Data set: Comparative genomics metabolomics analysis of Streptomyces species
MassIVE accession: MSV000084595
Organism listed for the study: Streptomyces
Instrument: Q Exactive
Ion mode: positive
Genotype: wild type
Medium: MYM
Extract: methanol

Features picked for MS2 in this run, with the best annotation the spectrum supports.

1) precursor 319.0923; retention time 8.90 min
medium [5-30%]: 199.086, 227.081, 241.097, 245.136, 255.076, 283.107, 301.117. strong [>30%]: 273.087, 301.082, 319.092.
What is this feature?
Likely formula C15H14N2O6 ([M+H]+, ion C15H15N2O6+).
Peaks:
- 319.092: C15H15N2O6+ (precursor)
- 301.082: C15H13N2O5+ loss of H2O
- 273.087: C14H13N2O4+ loss of CH2O2
- 255.076: C14H11N2O3+ loss of CH2O2 + H2O
- 241.097: C14H13N2O2+ loss of CH2O4
- 227.081: C13H11N2O2+ loss of C2H4O4
- 199.086: C12H11N2O+

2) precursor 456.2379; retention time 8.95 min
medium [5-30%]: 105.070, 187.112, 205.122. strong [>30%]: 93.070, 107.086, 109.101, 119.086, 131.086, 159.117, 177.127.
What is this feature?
Composition C26H34NO6+; not identified further.
Peaks:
- 205.122: C13H17O2+
- 187.112: C13H15O+
- 177.127: C12H17O+
- 159.117: C12H15+
- 131.086: C10H11+
- 119.086: C9H11+
- 109.101: C8H13+
- 107.086: C8H11+
- 105.070: C8H9+
- 93.070: C7H9+

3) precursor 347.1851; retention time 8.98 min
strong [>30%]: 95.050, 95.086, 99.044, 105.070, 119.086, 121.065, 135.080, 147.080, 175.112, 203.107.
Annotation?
Composition C20H27O5+; not identified further.
Peaks:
- 203.107: C13H15O2+
- 175.112: C12H15O+
- 147.080: C10H11O+
- 135.080: C9H11O+
- 121.065: C8H9O+
- 119.086: C9H11+
- 105.070: C8H9+
- 99.044: C5H7O2+
- 95.086: C7H11+
- 95.050: C6H7O+

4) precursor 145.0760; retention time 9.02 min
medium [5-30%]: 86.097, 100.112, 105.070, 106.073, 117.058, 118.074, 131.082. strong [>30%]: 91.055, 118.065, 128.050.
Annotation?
Likely formula C9H8N2 ([M+H]+, ion C9H9N2+).
Peaks:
- 128.050: C9H6N+ loss of NH3
- 118.065: C8H8N+ loss of HCN
- 117.058: C8H7N+•
- 105.070: C8H9+ loss of CN2
- 91.055: C7H7+ loss of C2H2N2
Ranked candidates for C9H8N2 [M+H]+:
- 3-Aminoquinoline, Nc1cnc2ccccc2c1, p=21%
- 5-aminoisoquinoline, Nc1cccc2cnccc12, p=9%
- Benzodiazepine, C1=Cc2ccccc2NN=C1, p=5%
- other, p=65%

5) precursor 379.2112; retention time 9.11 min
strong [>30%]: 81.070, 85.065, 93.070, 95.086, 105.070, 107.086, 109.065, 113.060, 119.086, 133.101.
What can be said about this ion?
C21H31O6+ fits the precursor and fragments; [M+H]+ of C21H30O6. Structure not assigned.
Peaks:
- 133.101: C10H13+
- 119.086: C9H11+
- 113.060: C6H9O2+
- 109.065: C7H9O+
- 107.086: C8H11+
- 105.070: C8H9+
- 95.086: C7H11+
- 93.070: C7H9+
- 85.065: C5H9O+
- 81.070: C6H9+

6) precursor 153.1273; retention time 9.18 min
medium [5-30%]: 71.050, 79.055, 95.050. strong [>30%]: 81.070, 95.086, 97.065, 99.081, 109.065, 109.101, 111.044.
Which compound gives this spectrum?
Composition C10H17O+; not identified further.
Peaks:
- 109.101: C8H13+ loss of C2H4O
- 109.065: C7H9O+ loss of C3H8
- 99.081: C6H11O+ loss of C4H6
- 97.065: C6H9O+ loss of C4H8
- 95.086: C7H11+ loss of C3H6O
- 95.050: C6H7O+ loss of C4H10
- 81.070: C6H9+ loss of C4H8O
- 79.055: C6H7+ loss of C4H10O
- 71.050: C4H7O+ loss of C6H10

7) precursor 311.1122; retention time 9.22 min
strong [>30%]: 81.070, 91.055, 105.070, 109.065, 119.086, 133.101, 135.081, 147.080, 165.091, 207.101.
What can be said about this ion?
Composition C15H19O7+; not identified further.
Peaks:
- 207.101: C12H15O3+
- 165.091: C10H13O2+
- 147.080: C10H11O+
- 135.081: C9H11O+
- 133.101: C10H13+
- 119.086: C9H11+
- 109.065: C7H9O+
- 105.070: C8H9+
- 91.055: C7H7+
- 81.070: C6H9+

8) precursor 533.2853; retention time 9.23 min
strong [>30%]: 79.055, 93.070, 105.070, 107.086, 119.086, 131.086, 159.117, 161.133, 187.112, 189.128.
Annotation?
Composition C28H41N2O8+; not identified further.
Peaks:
- 189.128: C13H17O+
- 187.112: C13H15O+
- 161.133: C12H17+
- 159.117: C12H15+
- 131.086: C10H11+
- 119.086: C9H11+
- 107.086: C8H11+
- 105.070: C8H9+
- 93.070: C7H9+
- 79.055: C6H7+

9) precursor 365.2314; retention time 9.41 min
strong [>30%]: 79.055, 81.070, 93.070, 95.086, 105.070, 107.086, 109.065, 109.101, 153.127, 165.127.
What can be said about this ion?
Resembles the [M+H]+ spectrum of 7-hydroxy-1,4a-dimethyl-9-oxo-7-propan-2-yl-2,3,4,4b,5,6,10,10a-octahydrophenanthrene-1-carboxylic acid (CC(C)C1(O)C=C2C(=O)CC3C(C)(C(=O)O)CCCC3(C)C2CC1, m/z 335.2217); the precursor differs by +CH2O. (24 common, 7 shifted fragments) That gives C21H32O5 ([M+H]+). The formula is firmer than the structure.
Peaks:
- 109.101: C8H13+
- 109.065: C7H9O+
- 107.086: C8H11+
- 105.070: C8H9+
- 95.086: C7H11+
- 93.070: C7H9+
- 81.070: C6H9+
- 79.055: C6H7+

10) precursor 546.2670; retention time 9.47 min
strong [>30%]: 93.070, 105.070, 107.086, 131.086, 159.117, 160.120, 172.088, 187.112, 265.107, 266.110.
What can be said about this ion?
Composition C27H41NNaO9+; not identified further. This ion alone may not settle the call.
Peaks:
- 266.110: C21H14+•
- 265.107: C14H17O5+
- 187.112: C13H15O+
- 172.088: C12H12O+•
- 159.117: C12H15+
- 131.086: C10H11+
- 107.086: C8H11+
- 105.070: C8H9+
- 93.070: C7H9+

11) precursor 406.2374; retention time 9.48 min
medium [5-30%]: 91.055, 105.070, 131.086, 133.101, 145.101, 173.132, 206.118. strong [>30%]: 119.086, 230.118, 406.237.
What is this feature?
Tentative composition C26H32NO3+.
Peaks:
- 406.237: C26H32NO3+ (precursor)
- 230.118: C14H16NO2+
- 206.118: C12H16NO2+
- 173.132: C13H17+
- 145.101: C11H13+
- 133.101: C10H13+
- 131.086: C10H11+
- 119.086: C9H11+
- 105.070: C8H9+
- 91.055: C7H7+

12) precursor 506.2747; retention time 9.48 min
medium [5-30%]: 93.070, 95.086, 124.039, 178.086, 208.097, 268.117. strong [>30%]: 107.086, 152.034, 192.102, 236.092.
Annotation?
Likely formula C27H39NO8 ([M+H]+, ion C27H40NO8+).
Peaks:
- 268.117: C13H18NO5+
- 236.092: C12H14NO4+
- 208.097: C11H14NO3+
- 192.102: C11H14NO2+
- 178.086: C10H12NO2+
- 152.034: C7H6NO3+
- 124.039: C6H6NO2+
- 107.086: C8H11+
- 95.086: C7H11+
- 93.070: C7H9+
Ranked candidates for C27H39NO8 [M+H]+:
- COC1CCC=C(C)C(=O)NC2=CC(=O)C(O)=C(CC(C)CC(OC)C(O)C(C)C=C(C)C1O)C2=O (in silico), p=12%
- other, p=88%

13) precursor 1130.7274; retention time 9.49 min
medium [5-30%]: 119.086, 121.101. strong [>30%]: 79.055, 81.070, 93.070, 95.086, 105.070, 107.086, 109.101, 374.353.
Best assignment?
Composition C58H104N3O18+; not identified further. Class: Macrolides and analogues.
Peaks:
- 374.353: C24H44N3+
- 121.101: C9H13+
- 119.086: C9H11+
- 109.101: C8H13+
- 107.086: C8H11+
- 105.070: C8H9+
- 95.086: C7H11+
- 93.070: C7H9+
- 81.070: C6H9+
- 79.055: C6H7+

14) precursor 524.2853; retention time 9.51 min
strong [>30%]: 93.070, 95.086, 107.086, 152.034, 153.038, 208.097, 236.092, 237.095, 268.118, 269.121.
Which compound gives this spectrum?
Composition C27H42NO9+; not identified further.
Peaks:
- 269.121: C20H15N+•
- 268.118: C13H18NO5+
- 236.092: C12H14NO4+
- 208.097: C11H14NO3+
- 152.034: C7H6NO3+
- 107.086: C8H11+
- 95.086: C7H11+
- 93.070: C7H9+

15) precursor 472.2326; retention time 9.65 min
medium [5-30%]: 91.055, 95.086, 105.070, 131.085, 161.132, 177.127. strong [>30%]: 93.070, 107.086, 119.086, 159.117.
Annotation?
Composition C26H34NO7+; not identified further.
Peaks:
- 177.127: C12H17O+
- 161.132: C12H17+
- 159.117: C12H15+
- 131.085: C10H11+
- 119.086: C9H11+
- 107.086: C8H11+
- 105.070: C8H9+
- 95.086: C7H11+
- 93.070: C7H9+
- 91.055: C7H7+

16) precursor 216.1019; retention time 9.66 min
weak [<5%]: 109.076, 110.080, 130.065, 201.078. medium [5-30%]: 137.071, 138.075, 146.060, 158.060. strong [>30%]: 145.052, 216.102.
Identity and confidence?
Composition C13H14NO2+; not identified further.
Peaks:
- 216.102: C13H14NO2+ (precursor)
- 158.060: C10H8NO+ loss of C3H6O
- 146.060: C9H8NO+ loss of C4H6O
- 145.052: C9H7NO+•
- 130.065: C9H8N+ loss of C4H6O2

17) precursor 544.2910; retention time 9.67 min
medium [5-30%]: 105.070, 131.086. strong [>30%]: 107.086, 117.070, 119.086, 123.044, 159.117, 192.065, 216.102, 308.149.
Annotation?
Composition C30H42NO8+; not identified further.
Peaks:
- 308.149: C16H22NO5+
- 216.102: C13H14NO2+
- 192.065: C10H10NO3+
- 159.117: C12H15+
- 131.086: C10H11+
- 123.044: C7H7O2+
- 119.086: C9H11+
- 117.070: C9H9+
- 107.086: C8H11+
- 105.070: C8H9+

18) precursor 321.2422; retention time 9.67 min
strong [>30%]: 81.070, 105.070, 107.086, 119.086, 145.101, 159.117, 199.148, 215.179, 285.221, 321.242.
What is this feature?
Composition C20H33O3+; not identified further.
Peaks:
- 321.242: C20H33O3+ (precursor)
- 285.221: C20H29O+ loss of 2 H2O
- 215.179: C16H23+
- 159.117: C12H15+
- 145.101: C11H13+
- 119.086: C9H11+
- 107.086: C8H11+
- 105.070: C8H9+
- 81.070: C6H9+

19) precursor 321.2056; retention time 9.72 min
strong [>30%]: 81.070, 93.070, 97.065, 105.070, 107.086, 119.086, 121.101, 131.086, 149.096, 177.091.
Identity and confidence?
Composition C19H29O4+; not identified further.
Peaks:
- 177.091: C11H13O2+
- 149.096: C10H13O+
- 131.086: C10H11+
- 121.101: C9H13+
- 119.086: C9H11+
- 107.086: C8H11+
- 105.070: C8H9+
- 97.065: C6H9O+
- 93.070: C7H9+
- 81.070: C6H9+

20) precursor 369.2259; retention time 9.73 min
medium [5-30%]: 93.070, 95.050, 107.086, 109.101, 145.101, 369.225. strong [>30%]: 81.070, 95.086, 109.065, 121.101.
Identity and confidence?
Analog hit: FA 18:2;O3 | [M+H-H2O]+ | delta +58.0055 | +C2H2O2. (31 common, 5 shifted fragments) Ion formula C20H33O6+. The link is tentative.
Peaks:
- 369.225: C20H33O6+ (precursor)
- 145.101: C11H13+
- 121.101: C9H13+
- 109.101: C8H13+
- 109.065: C7H9O+
- 107.086: C8H11+
- 95.086: C7H11+
- 95.050: C6H7O+
- 93.070: C7H9+
- 81.070: C6H9+

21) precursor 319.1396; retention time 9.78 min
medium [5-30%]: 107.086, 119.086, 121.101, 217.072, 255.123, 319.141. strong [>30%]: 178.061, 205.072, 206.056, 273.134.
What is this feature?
Likely formula C15H18N4O4 ([M+H]+, ion C15H19N4O4+). Class: Carboxylic acids and derivatives.
Peaks:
- 319.141: C15H19N4O4+ (precursor)
- 273.134: C14H17N4O2+ loss of CH2O2
- 217.072: C10H9N4O2+
- 206.056: C9H8N3O3+
- 205.072: C9H9N4O2+
- 178.061: C8H8N3O2+
- 121.101: C9H13+
- 119.086: C9H11+
- 107.086: C8H11+
Ranked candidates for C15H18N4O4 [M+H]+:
- CCC(C)C(NC(=O)c1ccc2nc(C)[nH]c(=O)c2n1)C(=O)O (in silico), p=15%
- other, p=85%

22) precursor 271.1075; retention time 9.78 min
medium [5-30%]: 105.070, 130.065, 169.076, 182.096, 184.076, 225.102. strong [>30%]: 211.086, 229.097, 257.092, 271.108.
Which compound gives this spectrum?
Likely formula C15H14N2O3 ([M+H]+, ion C15H15N2O3+).
Peaks:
- 271.108: C15H15N2O3+ (precursor)
- 257.092: C14H13N2O3+ loss of CH2
- 229.097: C13H13N2O2+ loss of C2H2O
- 225.102: C14H13N2O+ loss of CH2O2
- 211.086: C13H11N2O+ loss of C2H4O2
- 184.076: C12H10NO+ loss of C3H5NO2
- 182.096: C13H12N+ loss of C2H3NO3
- 169.076: C11H9N2+
- 130.065: C9H8N+
- 105.070: C8H9+
Ranked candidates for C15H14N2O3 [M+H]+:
- Sphecoline C, COC(=O)c1cc2c([nH]c3ccccc32)c(C(C)O)n1, p=13%
- COC(=O)c1cc2c([nH]c3ccccc32)c(CCO)n1 (in silico), p=4%
- other, p=83%

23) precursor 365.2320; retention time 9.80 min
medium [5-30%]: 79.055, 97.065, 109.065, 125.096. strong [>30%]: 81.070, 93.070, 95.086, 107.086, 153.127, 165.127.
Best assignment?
Composition C21H33O5+; not identified further.
Peaks:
- 165.127: C11H17O+
- 153.127: C10H17O+
- 125.096: C8H13O+
- 109.065: C7H9O+
- 107.086: C8H11+
- 97.065: C6H9O+
- 95.086: C7H11+
- 93.070: C7H9+
- 81.070: C6H9+
- 79.055: C6H7+

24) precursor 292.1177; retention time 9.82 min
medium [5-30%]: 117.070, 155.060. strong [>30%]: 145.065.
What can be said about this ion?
Tentative composition C15H18NO5+.
Peaks:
- 145.065: C10H9O+
- 117.070: C9H9+

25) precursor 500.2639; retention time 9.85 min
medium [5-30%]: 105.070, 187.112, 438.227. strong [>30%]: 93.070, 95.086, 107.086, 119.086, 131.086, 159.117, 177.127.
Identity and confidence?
Composition C28H38NO7+; not identified further.
Peaks:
- 438.227: C26H32NO5+ loss of C2H6O2
- 187.112: C13H15O+
- 177.127: C12H17O+
- 159.117: C12H15+
- 131.086: C10H11+
- 119.086: C9H11+
- 107.086: C8H11+
- 105.070: C8H9+
- 95.086: C7H11+
- 93.070: C7H9+

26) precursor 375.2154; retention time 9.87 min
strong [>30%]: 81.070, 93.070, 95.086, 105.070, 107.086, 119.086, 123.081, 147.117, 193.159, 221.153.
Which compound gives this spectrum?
Composition C22H31O5+; not identified further.
Peaks:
- 221.153: C14H21O2+
- 193.159: C13H21O+
- 147.117: C11H15+
- 123.081: C8H11O+
- 119.086: C9H11+
- 107.086: C8H11+
- 105.070: C8H9+
- 95.086: C7H11+
- 93.070: C7H9+
- 81.070: C6H9+

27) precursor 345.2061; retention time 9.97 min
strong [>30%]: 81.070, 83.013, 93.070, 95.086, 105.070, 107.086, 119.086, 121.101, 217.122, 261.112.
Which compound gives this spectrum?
Likely formula C21H28O4 ([M+H]+, ion C21H29O4+).
Peaks:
- 261.112: C15H17O4+ loss of C6H12
- 217.122: C14H17O2+
- 121.101: C9H13+
- 119.086: C9H11+
- 107.086: C8H11+
- 105.070: C8H9+
- 95.086: C7H11+
- 93.070: C7H9+
- 83.013: C4H3O2+
- 81.070: C6H9+

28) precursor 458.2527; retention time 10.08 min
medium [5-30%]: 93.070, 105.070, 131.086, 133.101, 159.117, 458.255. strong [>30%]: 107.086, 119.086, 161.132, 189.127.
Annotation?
Tentative composition C26H36NO6+.
Peaks:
- 458.255: C26H36NO6+ (precursor)
- 189.127: C13H17O+
- 161.132: C12H17+
- 159.117: C12H15+
- 133.101: C10H13+
- 131.086: C10H11+
- 119.086: C9H11+
- 107.086: C8H11+
- 105.070: C8H9+
- 93.070: C7H9+

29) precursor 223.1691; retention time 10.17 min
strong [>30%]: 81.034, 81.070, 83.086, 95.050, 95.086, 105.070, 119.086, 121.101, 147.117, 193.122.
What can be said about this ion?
Likely formula C14H22O2 ([M+H]+, ion C14H23O2+).
Peaks:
- 193.122: C12H17O2+ loss of C2H6
- 147.117: C11H15+ loss of C3H8O2
- 121.101: C9H13+
- 119.086: C9H11+
- 105.070: C8H9+
- 95.086: C7H11+
- 95.050: C6H7O+
- 83.086: C6H11+
- 81.070: C6H9+
- 81.034: C5H5O+

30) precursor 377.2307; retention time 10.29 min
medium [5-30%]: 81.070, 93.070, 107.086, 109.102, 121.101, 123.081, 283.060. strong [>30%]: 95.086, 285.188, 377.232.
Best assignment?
Composition C22H33O5+; not identified further.
Peaks:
- 377.232: C22H33O5+ (precursor)
- 123.081: C8H11O+
- 121.101: C9H13+
- 109.102: C8H13+
- 107.086: C8H11+
- 95.086: C7H11+
- 93.070: C7H9+
- 81.070: C6H9+
